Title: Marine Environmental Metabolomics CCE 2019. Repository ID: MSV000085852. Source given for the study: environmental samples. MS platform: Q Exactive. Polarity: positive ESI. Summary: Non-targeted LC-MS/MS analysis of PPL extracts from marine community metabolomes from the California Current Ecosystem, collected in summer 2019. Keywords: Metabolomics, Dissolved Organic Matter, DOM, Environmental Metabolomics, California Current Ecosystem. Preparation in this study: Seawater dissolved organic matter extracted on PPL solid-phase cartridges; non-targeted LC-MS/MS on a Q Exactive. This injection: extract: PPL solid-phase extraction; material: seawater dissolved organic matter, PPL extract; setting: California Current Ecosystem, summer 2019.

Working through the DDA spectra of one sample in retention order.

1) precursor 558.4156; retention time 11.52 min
**++ (5-30%)** 522.394 379.336 [C28H43+] 147.117 [C11H15+] 135.117 [C10H15+] 85.029 [C4H5O2+]
**+++ (>30%)** 439.358 [C30H47O2+] 173.132 [C13H17+] 159.117 [C12H15+] 157.101 [C12H13+] 145.101 [C11H13+] 102.055 [C4H8NO2+] 95.086 [C7H11+] 84.045 [C4H6NO+] 81.071 [C6H9+]
Best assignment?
Composition C34H56NO5+; not identified further.

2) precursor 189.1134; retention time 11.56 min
**+ (<5%)** 174.078 172.087 162.102 149.095 147.067 121.076 120.965 119.957 118.950 108.068
**++ (5-30%)** 121.973
**+++ (>30%)** 189.114 [C10H13N4+ precursor] 148.087 [C8H10N3+ (C2H3N lost)] 107.061 [C6H7N2+ (C4H6N2 lost)]
What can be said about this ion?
Composition C10H13N4+; not identified further.

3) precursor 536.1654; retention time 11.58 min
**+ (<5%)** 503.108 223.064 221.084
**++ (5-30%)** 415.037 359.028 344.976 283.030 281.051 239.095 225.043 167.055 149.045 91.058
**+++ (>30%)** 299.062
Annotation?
Not annotated.

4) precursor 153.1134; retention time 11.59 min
**+ (<5%)** 98.072 97.077 89.003 83.061
**++ (5-30%)** 126.103 [C6H12N3+ (HCN lost)] 111.092 [C6H11N2+ (CH2N2 lost)] 111.080 109.076 [C6H9N2+ (CH4N2 lost)] 95.061 [C5H7N2+ (C2H6N2 lost)] 85.077 [C4H9N2+ (C3H4N2 lost)]
**+++ (>30%)** 153.113 [C7H13N4+ precursor] 136.087 [C7H10N3+ (NH3 lost)] 112.087 [C5H10N3+ (C2H3N lost)] 110.072 [C5H8N3+ (C2H5N lost)]
Annotation?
Composition C7H13N4+; not identified further.

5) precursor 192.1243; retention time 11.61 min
**++ (5-30%)** 152.106 [C7H12N4+•] 150.103 [C8H12N3+ (CH2N2 lost)] 134.071 [C7H8N3+ (C2H6N2 lost)] 124.087 [C6H10N3+ (C3H4N2 lost)] 112.087 [C5H10N3+ (C4H4N2 lost)] 111.079 109.076 [C6H9N2+ (C3H5N3 lost)] 95.061 [C5H7N2+ (C4H7N3 lost)] 83.061 [C4H7N2+]
**+++ (>30%)** 192.124 [C9H14N5+ precursor] 175.098 [C9H11N4+ (NH3 lost)] 151.098 [C7H11N4+ (C2H3N lost)] 149.082 [C7H9N4+ (C2H5N lost)] 110.072 [C5H8N3+ (C4H6N2 lost)]
Annotation?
Composition C9H14N5+; not identified further.

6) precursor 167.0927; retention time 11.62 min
**+ (<5%)** 126.103 112.087 111.092 [C6H11N2+ (CN2O lost)] 110.084 97.077 85.077 84.081 83.061 82.066
**++ (5-30%)** 167.093 [C7H11N4O+ precursor] 150.103 124.087 [C6H10N3+ (HNCO lost)] 109.076 [C6H9N2+ (CH2N2O lost)]
**+++ (>30%)** 125.082 [C5H9N4+ (C2H2O lost)]
What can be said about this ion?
Ion C7H11N4O+, likely [M+H]+ of C7H10N4O; structure open. Class: Organonitrogen compounds.
Possible structures for C7H10N4O [M+H]+ (probability): CC(=O)Nc1nc(C)nc(C)n1 (in silico), p=0.06; CC(=O)Nc1nnc(C)c(C)n1 (in silico), p=0.05; N-[6-(methylamino)pyrimidin-4-yl]acetamide, CNc1cc(NC(C)=O)ncn1, p=0.04; not listed, p=0.85

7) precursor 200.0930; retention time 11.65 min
**+ (<5%)** 177.077 122.071 [C6H8N3+ (C4H2N2 lost)] 105.045 [C6H5N2+ (C4H5N3 lost)] 81.045 [C4H5N2+]
**++ (5-30%)** 173.082 [C9H9N4+ (HCN lost)] 133.064 [C7H7N3+•] 132.056 [C7H6N3+ (C3H4N2 lost)] 120.056 [C6H6N3+ (C4H4N2 lost)] 109.040
**+++ (>30%)** 200.093 [C10H10N5+ precursor] 160.074 [C8H8N4+•] 159.067 [C8H7N4+ (C2H3N lost)] 136.051 118.040 [C6H4N3+ (C4H6N2 lost)]
What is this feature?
Composition C10H10N5+; not identified further.

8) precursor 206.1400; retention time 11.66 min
**++ (5-30%)** 164.117 124.087 [C6H10N3+ (C4H6N2 lost)] 123.092 [C7H11N2+ (C3H5N3 lost)] 112.087 [C5H10N3+ (C5H6N2 lost)] 110.072 [C5H8N3+ (C5H8N2 lost)] 109.076 [C6H9N2+ (C4H7N3 lost)]
**+++ (>30%)** 206.140 [C10H16N5+ precursor] 191.143 189.113 [C10H13N4+ (NH3 lost)] 165.114 [C8H13N4+ (C2H3N lost)] 164.093 [C7H10N5+ (C3H6 lost)] 163.098 [C8H11N4+ (C2H5N lost)] 148.087 [C8H10N3+ (C2H6N2 lost)] 122.071 [C6H8N3+ (C4H8N2 lost)]
Annotation?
Composition C10H16N5+; not identified further.

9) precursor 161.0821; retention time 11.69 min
**+ (<5%)** 144.056 139.071 119.061 [C7H7N2+ (CH2N2 lost)] 108.056 107.061 [C6H7N2+ (C2H2N2 lost)] 96.045 95.061
**++ (5-30%)** 138.066 134.072 [C7H8N3+ (HCN lost)] 93.045 [C5H5N2+ (C3H4N2 lost)] 79.030 [C4H3N2+ (C4H6N2 lost)]
**+++ (>30%)** 161.082 [C8H9N4+ precursor] 121.064 [C6H7N3+•] 120.056 [C6H6N3+ (C2H3N lost)]
Annotation?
Composition C8H9N4+; not identified further.

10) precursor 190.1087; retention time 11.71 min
**++ (5-30%)** 173.082 [C9H9N4+ (NH3 lost)] 163.097 [C8H11N4+ (HCN lost)] 150.090 [C7H10N4+•] 149.023 148.087 [C8H10N3+ (CH2N2 lost)] 124.087 [C6H10N3+ (C3H2N2 lost)] 122.072 [C6H8N3+ (C3H4N2 lost)] 110.072 [C5H8N3+ (C4H4N2 lost)] 108.056 [C5H6N3+ (C4H6N2 lost)] 107.061 [C6H7N2+ (C3H5N3 lost)] 85.040 80.050 [C5H6N+]
**+++ (>30%)** 190.109 [C9H12N5+ precursor] 149.082 [C7H9N4+ (C2H3N lost)]
What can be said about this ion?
Composition C9H12N5+; not identified further.

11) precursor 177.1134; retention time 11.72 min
**++ (5-30%)** 160.087 [C9H10N3+ (NH3 lost)] 150.103 [C8H12N3+ (HCN lost)] 137.095 [C7H11N3+•] 135.076 135.066 [C6H7N4+ (C3H6 lost)] 134.071 [C7H8N3+ (C2H5N lost)] 122.072 [C6H8N3+ (C3H5N lost)] 109.077 [C6H9N2+ (C3H4N2 lost)] 97.077 [C5H9N2+ (C4H4N2 lost)] 96.069 95.061 [C5H7N2+ (C4H6N2 lost)] 83.061 [C4H7N2+ (C5H6N2 lost)]
**+++ (>30%)** 177.114 [C9H13N4+ precursor] 136.088 [C7H10N3+ (C2H3N lost)]
What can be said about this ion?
Composition C9H13N4+; not identified further.

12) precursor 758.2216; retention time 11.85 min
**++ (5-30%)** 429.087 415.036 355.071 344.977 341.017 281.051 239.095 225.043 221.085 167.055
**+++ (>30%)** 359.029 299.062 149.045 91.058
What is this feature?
No annotation.

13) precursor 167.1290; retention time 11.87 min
**+ (<5%)** 112.088 [C5H10N3+ (C3H5N lost)] 97.077 85.077 [C4H9N2+ (C4H6N2 lost)] 84.081 [C5H10N+ (C3H5N3 lost)] 83.061 [C4H7N2+ (C4H8N2 lost)] 82.066
**++ (5-30%)** 167.129 [C8H15N4+ precursor] 150.103 [C8H12N3+ (NH3 lost)] 126.103 [C6H12N3+ (C2H3N lost)] 124.087 [C6H10N3+ (C2H5N lost)] 111.092 [C6H11N2+ (C2H4N2 lost)] 110.084 109.076 [C6H9N2+ (C2H6N2 lost)]
**+++ (>30%)** 125.082 [C5H9N4+ (C3H6 lost)]
Annotation?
Ion C8H15N4+, likely [M+H]+ of C8H14N4; structure open.

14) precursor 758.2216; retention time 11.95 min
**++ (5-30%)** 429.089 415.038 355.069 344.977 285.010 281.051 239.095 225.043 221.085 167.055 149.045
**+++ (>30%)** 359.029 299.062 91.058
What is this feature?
Not annotated.

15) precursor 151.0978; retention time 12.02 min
**+ (<5%)** 107.061 [C6H7N2+ (CH4N2 lost)] 95.061 85.077 84.056 [C3H6N3+ (C4H5N lost)] 82.066 [C5H8N+ (C2H3N3 lost)] 81.045 [C4H5N2+ (C3H6N2 lost)]
**++ (5-30%)** 134.071 [C7H8N3+ (NH3 lost)] 124.087 [C6H10N3+ (HCN lost)] 109.076 [C6H9N2+ (CH2N2 lost)] 93.045 [C5H5N2+ (C2H6N2 lost)] 83.061 [C4H7N2+ (C3H4N2 lost)]
**+++ (>30%)** 151.098 [C7H11N4+ precursor] 111.079 110.072 [C5H8N3+ (C2H3N lost)]
Which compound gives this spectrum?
Composition C7H11N4+; not identified further.

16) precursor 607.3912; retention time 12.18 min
**++ (5-30%)** 607.390 [C38H56O4P+ precursor] 251.047
**+++ (>30%)** 537.313 [C33H46O4P+ (C5H10 lost)] 467.235 [C28H36O4P+] 397.156 [C23H26O4P+] 327.078 [C18H16O4P+]
What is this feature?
Ion C38H56O4P+, likely [M+H]+ of C38H55O4P; structure open. Class: Organic phosphoric acids and derivatives.
Possible structures for C38H55O4P [M+H]+ (probability): CCC(C)(C)c1ccc(OP(=O)(Oc2ccccc2)Oc2ccc(C(C)(C)CC)cc2C(C)(C)CC)c(C(C)(C)CC)c1 (in silico), p=0.11; CCC(C)(C)c1ccc(OP(=O)(Oc2ccc(C(C)(C)CC)cc2)Oc2ccc(C(C)(C)CC)cc2C(C)(C)CC)cc1 (in silico), p=0.05; not listed, p=0.84

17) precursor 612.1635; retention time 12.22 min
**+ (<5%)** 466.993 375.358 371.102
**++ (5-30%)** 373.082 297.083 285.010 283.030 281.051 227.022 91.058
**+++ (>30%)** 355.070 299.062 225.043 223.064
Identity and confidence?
No confident match or formula.

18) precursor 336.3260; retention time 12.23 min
**++ (5-30%)** 135.117 [C10H15+] 133.101 [C10H13+] 119.086 [C9H11+]
**+++ (>30%)** 336.327 [C22H42NO+ precursor] 319.300 [C22H39O+ (NH3 lost)] 301.289 [C22H37+ (H2O + NH3 lost)] 123.117 [C9H15+] 121.101 [C9H13+] 109.102 [C8H13+] 97.102 [C7H13+] 95.086 [C7H11+] 90.977 83.086 [C6H11+] 81.071 [C6H9+]
Annotation?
Ion C22H42NO+, likely [M+H]+ of C22H41NO; structure open.

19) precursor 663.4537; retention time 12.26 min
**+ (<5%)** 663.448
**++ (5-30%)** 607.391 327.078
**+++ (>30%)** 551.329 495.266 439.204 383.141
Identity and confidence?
Not annotated.

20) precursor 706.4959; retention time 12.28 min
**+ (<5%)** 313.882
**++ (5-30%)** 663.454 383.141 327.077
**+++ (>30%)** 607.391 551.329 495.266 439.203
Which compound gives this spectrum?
Unknown.

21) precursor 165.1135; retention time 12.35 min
**++ (5-30%)** 138.102 [C7H12N3+ (HCN lost)] 125.095 123.092 [C7H11N2+ (CH2N2 lost)] 107.061 [C6H7N2+ (C2H6N2 lost)] 98.072 [C4H8N3+ (C4H5N lost)] 97.077 [C5H9N2+ (C3H4N2 lost)] 95.061 [C5H7N2+ (C3H6N2 lost)] 82.066 [C5H8N+ (C3H5N3 lost)] 81.045 [C4H5N2+ (C4H8N2 lost)]
**+++ (>30%)** 165.114 [C8H13N4+ precursor] 148.087 [C8H10N3+ (NH3 lost)] 124.087 [C6H10N3+ (C2H3N lost)] 122.072 [C6H8N3+ (C2H5N lost)] 83.061 [C4H7N2+ (C4H6N2 lost)]
What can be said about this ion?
Composition C8H13N4+; not identified further.

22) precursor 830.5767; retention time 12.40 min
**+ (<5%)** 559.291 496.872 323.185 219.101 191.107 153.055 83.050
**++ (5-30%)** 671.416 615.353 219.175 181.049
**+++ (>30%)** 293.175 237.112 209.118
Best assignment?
Unknown.

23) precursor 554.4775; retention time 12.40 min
**+ (<5%)** 280.228 [C17H30NO2+] 252.232 223.206 [C15H27O+] 123.117 [C9H15+] 81.071 [C6H9+]
**++ (5-30%)** 330.264 [C18H36NO4+] 149.132 [C11H17+] 135.117 [C10H15+] 121.101 [C9H13+] 109.101 [C8H13+] 95.086 [C7H11+] 83.086 [C6H11+]
**+++ (>30%)** 312.253 [C18H34NO3+] 90.056 [C3H8NO2+]
Which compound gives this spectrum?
Composition C33H64NO5+; not identified further. Class: Carboxylic acids and derivatives.

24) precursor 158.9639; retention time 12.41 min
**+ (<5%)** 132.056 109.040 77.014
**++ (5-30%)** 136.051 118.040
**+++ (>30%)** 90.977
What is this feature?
Unassigned.

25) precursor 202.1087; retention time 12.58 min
**+ (<5%)** 160.087 136.087 [C7H10N3+ (C3H2N2 lost)] 128.144
**++ (5-30%)** 179.093 175.098 [C9H11N4+ (HCN lost)] 162.090 134.071 [C7H8N3+ (C3H4N2 lost)] 129.147 121.063 120.056 [C6H6N3+ (C4H6N2 lost)] 93.045 [C5H5N2+] 79.030 [C4H3N2+]
**+++ (>30%)** 202.109 [C10H12N5+ precursor] 161.082 [C8H9N4+ (C2H3N lost)]
What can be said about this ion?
Composition C10H12N5+; not identified further.

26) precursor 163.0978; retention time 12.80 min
**+ (<5%)** 146.071 [C8H8N3+ (NH3 lost)] 120.056 105.045 98.072
**++ (5-30%)** 140.082 123.079 [C6H9N3+•] 121.076 [C7H9N2+ (CH2N2 lost)] 97.076 [C5H9N2+ (C3H2N2 lost)] 95.061 [C5H7N2+ (C3H4N2 lost)] 82.053 81.045 [C4H5N2+ (C4H6N2 lost)]
**+++ (>30%)** 163.098 [C8H11N4+ precursor] 136.087 [C7H10N3+ (HCN lost)] 122.072 [C6H8N3+ (C2H3N lost)]
Identity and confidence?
Composition C8H11N4+; not identified further.

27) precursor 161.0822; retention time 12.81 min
**+ (<5%)** 144.055 119.061 [C7H7N2+ (CH2N2 lost)] 108.056 107.061 [C6H7N2+ (C2H2N2 lost)] 96.045 95.061 [C5H7N2+ (C3H2N2 lost)] 81.045
**++ (5-30%)** 138.066 134.071 [C7H8N3+ (HCN lost)] 93.045 [C5H5N2+ (C3H4N2 lost)] 79.030 [C4H3N2+ (C4H6N2 lost)]
**+++ (>30%)** 161.082 [C8H9N4+ precursor] 121.064 [C6H7N3+•] 120.056 [C6H6N3+ (C2H3N lost)]
Annotation?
Composition C8H9N4+; not identified further.

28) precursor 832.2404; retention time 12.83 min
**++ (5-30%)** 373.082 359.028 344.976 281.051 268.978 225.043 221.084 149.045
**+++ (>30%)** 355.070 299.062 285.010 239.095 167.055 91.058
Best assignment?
Unknown.

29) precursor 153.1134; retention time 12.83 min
**+ (<5%)** 125.082 111.068 [C4H7N4+ (C3H6 lost)] 97.077 83.061 [C4H7N2+ (C3H6N2 lost)]
**++ (5-30%)** 126.103 [C6H12N3+ (HCN lost)] 111.092 [C6H11N2+ (CH2N2 lost)] 111.080 110.072 [C5H8N3+ (C2H5N lost)] 109.076 [C6H9N2+ (CH4N2 lost)] 95.061 [C5H7N2+ (C2H6N2 lost)] 85.077 [C4H9N2+ (C3H4N2 lost)]
**+++ (>30%)** 153.113 [C7H13N4+ precursor] 136.087 [C7H10N3+ (NH3 lost)] 112.087 [C5H10N3+ (C2H3N lost)]
Annotation?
Composition C7H13N4+; not identified further.

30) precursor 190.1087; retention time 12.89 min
**++ (5-30%)** 167.006 163.098 [C8H11N4+ (HCN lost)] 150.090 [C7H10N4+•] 148.087 [C8H10N3+ (CH2N2 lost)] 124.087 [C6H10N3+ (C3H2N2 lost)] 122.072 [C6H8N3+ (C3H4N2 lost)] 110.072 [C5H8N3+ (C4H4N2 lost)] 108.056 [C5H6N3+ (C4H6N2 lost)] 107.061 [C6H7N2+ (C3H5N3 lost)] 106.905 80.050 [C5H6N+]
**+++ (>30%)** 190.109 [C9H12N5+ precursor] 173.082 [C9H9N4+ (NH3 lost)] 149.082 [C7H9N4+ (C2H3N lost)]
Which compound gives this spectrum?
Composition C9H12N5+; not identified further.

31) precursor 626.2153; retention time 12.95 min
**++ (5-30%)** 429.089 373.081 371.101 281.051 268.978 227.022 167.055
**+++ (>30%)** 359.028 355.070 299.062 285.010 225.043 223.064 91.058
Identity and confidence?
No confident match or formula.

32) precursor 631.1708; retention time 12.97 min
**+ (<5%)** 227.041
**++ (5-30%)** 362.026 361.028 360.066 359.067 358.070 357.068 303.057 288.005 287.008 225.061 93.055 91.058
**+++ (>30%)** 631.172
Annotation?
Not annotated.

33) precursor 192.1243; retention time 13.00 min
**++ (5-30%)** 175.099 [C9H11N4+ (NH3 lost)] 152.106 [C7H12N4+•] 134.071 [C7H8N3+ (C2H6N2 lost)] 124.087 [C6H10N3+ (C3H4N2 lost)] 112.088 [C5H10N3+ (C4H4N2 lost)] 111.080 109.077 [C6H9N2+ (C3H5N3 lost)] 108.905 83.061 [C4H7N2+]
**+++ (>30%)** 192.125 [C9H14N5+ precursor] 151.098 [C7H11N4+ (C2H3N lost)] 150.102 [C8H12N3+ (CH2N2 lost)] 149.082 [C7H9N4+ (C2H5N lost)] 110.072 [C5H8N3+ (C4H6N2 lost)]
Which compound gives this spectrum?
Composition C9H14N5+; not identified further.

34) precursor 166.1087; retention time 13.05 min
**+ (<5%)** 149.090 148.087 125.107 108.064 107.061 83.061
**++ (5-30%)** 149.082 [C7H9N4+ (NH3 lost)] 124.087 [C6H10N3+ (CH2N2 lost)]
**+++ (>30%)** 166.109 [C7H12N5+ precursor] 125.082 [C5H9N4+ (C2H3N lost)]
What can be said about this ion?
Composition C7H12N5+; not identified further.
